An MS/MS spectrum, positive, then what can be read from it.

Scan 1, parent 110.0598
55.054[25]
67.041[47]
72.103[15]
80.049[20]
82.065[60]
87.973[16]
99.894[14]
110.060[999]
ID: Composition C6H8NO+; not identified further. Possibly formed in the source. Confidence 1.00. RT 3.2 min. CE 35.
Peak assignments: m/z 110.060 C6H8NO+ (precursor); m/z 82.065 C5H8N+ (loss of CO); m/z 80.049 C5H6N+ (loss of CH2O); m/z 55.054 C4H7+ (loss of C2HNO)

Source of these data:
Organism: Homo sapiens
MS platform: Obitrap ID-X Tribrid
Time: 2-10 days (fresh, pre-placement)
Decomposition stage: Fresh
Method: HILIC, positive ESI, metabolomics
Material: tibial bone
Clinical group: deceased body donor
Study: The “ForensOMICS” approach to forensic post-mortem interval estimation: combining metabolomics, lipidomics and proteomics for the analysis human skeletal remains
